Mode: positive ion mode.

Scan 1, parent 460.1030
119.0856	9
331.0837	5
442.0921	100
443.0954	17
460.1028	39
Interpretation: Best ion formula, uncertain: C25H18NO8+. Eluted at 6.0 min.
Assigned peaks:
442.0921 C25H16NO7+ loss of H2O
460.1028 C25H18NO8+ precursor

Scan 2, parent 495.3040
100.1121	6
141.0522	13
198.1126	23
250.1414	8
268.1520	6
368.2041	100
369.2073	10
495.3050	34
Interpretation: C24H44N2NaO7+; most likely C24H44N2O7 as [M+Na]+. No structure assigned. Eluted at 6.1 min.
Assigned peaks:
100.1121 C6H14N+
141.0522 C5H10NaO3+
198.1126 C10H16NO3+
250.1414 C12H21NNaO3+
268.1520 C12H23NNaO4+
368.2041 C17H31NNaO6+
495.3050 C24H44N2NaO7+ precursor

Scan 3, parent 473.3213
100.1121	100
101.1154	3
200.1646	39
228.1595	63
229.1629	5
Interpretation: Ion formula C24H45N2O7+; adduct and structure open. Class: Peptidomimetics. Eluted at 6.1 min.
Assigned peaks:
100.1121 C6H14N+
200.1646 C11H22NO2+
228.1595 C12H22NO3+

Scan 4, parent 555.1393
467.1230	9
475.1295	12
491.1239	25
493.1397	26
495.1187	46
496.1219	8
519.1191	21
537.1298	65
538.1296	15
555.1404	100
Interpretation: Formula only (level 4): C20H20F2N8O9, [M+H]+. Eluted at 6.1 min.
Assigned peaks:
475.1295 C19H17F2N8O5+ loss of CH4O4
491.1239 C19H17F2N8O6+ loss of CH2O2 + H2O
493.1397 C19H19F2N8O6+ loss of CH2O3
495.1187 C18H17F2N8O7+ loss of C2H4O2
519.1191 C20H17F2N8O7+ loss of 2 H2O
537.1298 C20H19F2N8O8+ loss of H2O
555.1404 C20H21F2N8O9+ precursor

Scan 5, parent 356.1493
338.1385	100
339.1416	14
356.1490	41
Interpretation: Ion formula C20H22NO5+; adduct and structure open. Possibly formed in the source. Eluted at 6.1 min.
Assigned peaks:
338.1385 C20H20NO4+ loss of H2O
356.1490 C20H22NO5+ precursor

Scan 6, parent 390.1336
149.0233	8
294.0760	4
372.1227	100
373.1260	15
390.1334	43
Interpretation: Best ion formula, uncertain: C23H20NO5+. Eluted at 6.1 min.
Assigned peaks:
149.0233 C8H5O3+
372.1227 C23H18NO4+ loss of H2O
390.1334 C23H20NO5+ precursor

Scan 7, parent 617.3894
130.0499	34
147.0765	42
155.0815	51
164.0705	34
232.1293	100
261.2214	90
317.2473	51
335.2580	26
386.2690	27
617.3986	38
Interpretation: C33H53N4O7+; most likely C33H52N4O7 as [M+H]+. No structure assigned. Eluted at 6.2 min.
Assigned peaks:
130.0499 C5H8NO3+
147.0765 C5H11N2O3+
155.0815 C7H11N2O2+
164.0705 C9H10NO2+
232.1293 C9H18N3O4+
261.2214 C18H29O+
317.2473 C21H33O2+
335.2580 C21H35O3+
386.2690 C24H36NO3+

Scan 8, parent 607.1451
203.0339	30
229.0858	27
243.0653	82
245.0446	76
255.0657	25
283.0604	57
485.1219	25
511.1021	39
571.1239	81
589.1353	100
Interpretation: Ion formula C31H27O13+; adduct and structure open. Eluted at 6.3 min.
Assigned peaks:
203.0339 C11H7O4+
229.0858 C14H13O3+
243.0653 C14H11O4+
245.0446 C13H9O5+
255.0657 C15H11O4+
283.0604 C16H11O5+
485.1219 C28H21O8+
511.1021 C29H19O9+ loss of C2H8O4
571.1239 C31H23O11+ loss of 2 H2O
589.1353 C31H25O12+ loss of H2O

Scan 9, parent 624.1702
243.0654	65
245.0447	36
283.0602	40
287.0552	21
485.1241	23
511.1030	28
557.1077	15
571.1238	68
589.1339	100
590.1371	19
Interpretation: C31H30NO13+; most likely C31H26O13 as [M+NH4]+. No structure assigned. Eluted at 6.3 min.
Assigned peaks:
243.0654 C14H11O4+
245.0447 C13H9O5+
283.0602 C16H11O5+
287.0552 C15H11O6+
485.1241 C28H21O8+
511.1030 C29H19O9+
557.1077 C30H21O11+ loss of CH9NO2
571.1238 C31H23O11+ loss of 2 H2O + NH3
589.1339 C31H25O12+ loss of H2O + NH3

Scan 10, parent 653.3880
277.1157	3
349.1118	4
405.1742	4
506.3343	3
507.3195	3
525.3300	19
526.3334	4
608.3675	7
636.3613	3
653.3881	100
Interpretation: C34H54N4NaO7+; most likely C34H54N4O7 as [M+Na]+. No structure assigned. Eluted at 6.4 min.
Assigned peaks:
277.1157 C12H18N2NaO4+
349.1118 C13H18N4NaO6+
405.1742 C17H26N4NaO6+
506.3343 C29H45N3NaO3+
608.3675 C33H51N3NaO6+ loss of CH3NO
636.3613 C34H51N3NaO7+ loss of NH3
653.3881 C34H54N4NaO7+ precursor

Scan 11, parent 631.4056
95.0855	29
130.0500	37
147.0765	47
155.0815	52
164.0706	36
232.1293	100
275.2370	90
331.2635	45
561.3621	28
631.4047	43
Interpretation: C34H55N4O7+; most likely C34H54N4O7 as [M+H]+. No structure assigned. Eluted at 6.4 min.
Structure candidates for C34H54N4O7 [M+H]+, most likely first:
C=C1NC(=O)C(C)C(CCC(C)C(=O)C=CC(C)=CCCC(C)CCCC)OC(=O)C(CCC(N)=O)NC(=O)C(C)CNC1=O (in silico) 0.13
not listed 0.87
Assigned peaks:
95.0855 C7H11+
130.0500 C5H8NO3+
147.0765 C5H11N2O3+
155.0815 C7H11N2O2+
164.0706 C9H10NO2+
232.1293 C9H18N3O4+
275.2370 C19H31O+
331.2635 C22H35O2+
631.4047 C34H55N4O7+ precursor

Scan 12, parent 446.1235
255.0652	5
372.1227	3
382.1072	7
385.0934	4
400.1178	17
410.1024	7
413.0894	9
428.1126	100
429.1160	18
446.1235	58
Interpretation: C25H20NO7+; most likely C25H19NO7 as [M+H]+. No structure assigned. Eluted at 6.4 min.
Assigned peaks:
255.0652 C15H11O4+
382.1072 C24H16NO4+ loss of CH2O2 + H2O
400.1178 C24H18NO5+ loss of CH2O2
410.1024 C25H16NO5+ loss of 2 H2O
428.1126 C25H18NO6+ loss of H2O
446.1235 C25H20NO7+ precursor

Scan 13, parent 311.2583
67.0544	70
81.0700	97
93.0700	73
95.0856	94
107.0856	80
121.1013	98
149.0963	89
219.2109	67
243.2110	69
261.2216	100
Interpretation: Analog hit: Protolichesterinic acid | C=C1C(=O)OC(CCCCCCCCCCCCC)C1C(=O)O | [M+H]+ | delta -13.9793 | +H2 -O. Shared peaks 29, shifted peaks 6. Likely C19H34O3, observed as [M+H]+. Most simply a carbonyl reduced to CH2, position undetermined. The scaffold is a hypothesis. Eluted at 6.5 min.
Assigned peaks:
67.0544 C5H7+
81.0700 C6H9+
93.0700 C7H9+
95.0856 C7H11+
107.0856 C8H11+
121.1013 C9H13+
149.0963 C10H13O+
243.2110 C18H27+ loss of CH8O3
261.2216 C18H29O+ loss of CH6O2

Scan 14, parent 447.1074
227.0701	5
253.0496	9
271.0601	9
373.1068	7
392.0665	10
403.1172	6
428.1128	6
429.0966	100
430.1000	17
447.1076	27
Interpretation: C25H19O8+; most likely C25H18O8 as [M+H]+. No structure assigned. Eluted at 6.5 min.
Assigned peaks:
227.0701 C14H11O3+
253.0496 C15H9O4+
271.0601 C15H11O5+
373.1068 C23H17O5+ loss of C2H2O3
403.1172 C24H19O6+ loss of CO2
429.0966 C25H17O7+ loss of H2O
447.1076 C25H19O8+ precursor

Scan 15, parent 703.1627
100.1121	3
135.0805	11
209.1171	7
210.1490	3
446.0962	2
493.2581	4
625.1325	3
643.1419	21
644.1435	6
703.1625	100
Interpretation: Ion formula C34H32NaO15+; adduct and structure open. Eluted at 6.7 min.
Assigned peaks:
135.0805 C9H11O+
209.1171 C12H17O3+
446.0962 C23H19NaO8+•
643.1419 C32H28NaO13+ loss of C2H4O2
703.1625 C34H32NaO15+ precursor

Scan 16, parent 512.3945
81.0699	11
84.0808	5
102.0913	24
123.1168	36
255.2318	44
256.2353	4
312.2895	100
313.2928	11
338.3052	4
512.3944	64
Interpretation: Best ion formula, uncertain: C29H54NO6+. Eluted at 6.8 min.
Assigned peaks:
81.0699 C6H9+
84.0808 C5H10N+
102.0913 C5H12NO+
123.1168 C9H15+
255.2318 C16H31O2+
312.2895 C19H38NO2+
512.3944 C29H54NO6+ precursor

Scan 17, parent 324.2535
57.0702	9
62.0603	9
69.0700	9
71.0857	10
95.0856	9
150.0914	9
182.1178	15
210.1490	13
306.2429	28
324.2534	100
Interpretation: C19H34NO3+; most likely C19H33NO3 as [M+H]+. No structure assigned. Eluted at 7.0 min.
Assigned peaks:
57.0702 C4H9+
62.0603 C2H8NO+
69.0700 C5H9+
71.0857 C5H11+
95.0856 C7H11+
150.0914 C9H12NO+
182.1178 C10H16NO2+
210.1490 C12H20NO2+
306.2429 C19H32NO2+ loss of H2O
324.2534 C19H34NO3+ precursor

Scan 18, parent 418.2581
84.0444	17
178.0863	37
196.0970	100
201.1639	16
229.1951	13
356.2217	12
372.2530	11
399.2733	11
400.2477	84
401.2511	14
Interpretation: Best ion formula, uncertain: C24H36NO5+. Eluted at 7.3 min.
Assigned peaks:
84.0444 C4H6NO+
178.0863 C10H12NO2+
196.0970 C10H14NO3+
201.1639 C15H21+
229.1951 C17H25+
356.2217 C22H30NO3+ loss of C2H6O2
372.2530 C23H34NO3+ loss of CH2O2
400.2477 C24H34NO4+ loss of H2O

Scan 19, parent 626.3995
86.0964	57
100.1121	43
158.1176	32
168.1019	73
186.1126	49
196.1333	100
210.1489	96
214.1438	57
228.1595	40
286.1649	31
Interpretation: Ion formula C32H56N3O9+; adduct and structure open. Eluted at 7.3 min.
Assigned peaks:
86.0964 C5H12N+
100.1121 C6H14N+
158.1176 C8H16NO2+
168.1019 C9H14NO2+
186.1126 C9H16NO3+
196.1333 C11H18NO2+
210.1489 C12H20NO2+
214.1438 C11H20NO3+
228.1595 C12H22NO3+
286.1649 C14H24NO5+

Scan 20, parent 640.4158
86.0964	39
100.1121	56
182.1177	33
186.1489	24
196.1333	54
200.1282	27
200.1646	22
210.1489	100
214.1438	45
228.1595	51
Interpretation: Ion formula C33H58N3O9+; adduct and structure open. Eluted at 7.3 min.
Assigned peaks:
86.0964 C5H12N+
100.1121 C6H14N+
182.1177 C10H16NO2+
186.1489 C10H20NO2+
196.1333 C11H18NO2+
200.1282 C10H18NO3+
200.1646 C11H22NO2+
210.1489 C12H20NO2+
214.1438 C11H20NO3+
228.1595 C12H22NO3+

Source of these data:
Source: Alternaria
Mass spectrometer: Q Exactive
Extract: ethyl acetate
Material: fungal culture extract
Method: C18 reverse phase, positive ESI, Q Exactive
Time: 3 weeks
Project: Chemical and Genetic Fungal Diversity
Accession: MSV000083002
